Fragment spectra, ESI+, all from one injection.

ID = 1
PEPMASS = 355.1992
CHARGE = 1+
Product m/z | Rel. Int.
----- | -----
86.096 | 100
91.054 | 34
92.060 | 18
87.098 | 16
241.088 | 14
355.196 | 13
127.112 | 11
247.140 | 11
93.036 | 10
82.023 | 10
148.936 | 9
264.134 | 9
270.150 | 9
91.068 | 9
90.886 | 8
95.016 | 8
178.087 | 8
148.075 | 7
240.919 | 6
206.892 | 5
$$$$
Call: Ion formula C21H27N2O3+; adduct and structure open. (p = 0.94). Retention time: 628 s.
Fragment ions: m/z 86.096 C5H12N+ | m/z 91.054 C7H7+ | m/z 127.112 C8H15O+ | m/z 148.075 C9H10NO+ | m/z 241.088 C18H11N+• | m/z 270.150 C17H20NO2+ loss of C4H7NO

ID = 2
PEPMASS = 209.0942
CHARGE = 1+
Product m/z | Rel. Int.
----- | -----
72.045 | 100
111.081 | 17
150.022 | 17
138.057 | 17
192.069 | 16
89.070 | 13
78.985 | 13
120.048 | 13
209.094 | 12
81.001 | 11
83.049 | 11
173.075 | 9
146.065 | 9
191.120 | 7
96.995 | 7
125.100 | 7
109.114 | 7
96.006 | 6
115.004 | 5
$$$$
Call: Ion C7H17N2O3S+, likely [M+H]+ of C7H16N2O3S; structure open. (p = 0.93). Retention time: 480 s.
Fragment ions: m/z 72.045 C3H6NO+ | m/z 78.985 CH3O2S+ | m/z 81.001 CH5O2S+ | m/z 83.049 C5H7O+ | m/z 89.070 C3H9N2O+ | m/z 96.995 CH5O3S+ | m/z 111.081 C7H11O+ loss of H6N2O2S | m/z 120.048 C4H10NOS+ loss of C3H7NO2 | m/z 150.022 C4H8NO3S+ loss of C3H9N | m/z 173.075 C7H13N2OS+ loss of 2 H2O | m/z 192.069 C7H14NO3S+ loss of NH3 | m/z 209.094 precursor

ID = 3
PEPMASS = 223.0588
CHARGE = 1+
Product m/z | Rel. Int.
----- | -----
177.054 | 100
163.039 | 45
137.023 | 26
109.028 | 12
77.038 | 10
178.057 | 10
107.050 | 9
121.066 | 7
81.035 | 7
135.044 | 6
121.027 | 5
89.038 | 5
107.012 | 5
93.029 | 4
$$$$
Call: Ion C11H11O5+, likely [M+H]+ of C11H10O5; structure open. (p = 0.95). Retention time: 185 s.
Fragment ions: m/z 77.038 C6H5+ | m/z 81.035 C5H5O+ | m/z 89.038 C7H5+ | m/z 109.028 C6H5O2+ | m/z 121.027 C7H5O2+ | m/z 121.066 C8H9O+ | m/z 135.044 C8H7O2+ loss of C3H4O3 | m/z 137.023 C7H5O3+ loss of C4H6O2 | m/z 163.039 C9H7O3+ loss of C2H4O2 | m/z 177.054 C10H9O3+ loss of CH2O2

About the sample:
Sample origin: Nepenthes x ventrata
Instrument: Bruker Daltonics maXis series
Time: 0 h
Material: leaf blade
Method: diluted 1:10 injection, positive mode
Extract: non-polar (MTBE)
Treatment: untreated (no prey)
Study: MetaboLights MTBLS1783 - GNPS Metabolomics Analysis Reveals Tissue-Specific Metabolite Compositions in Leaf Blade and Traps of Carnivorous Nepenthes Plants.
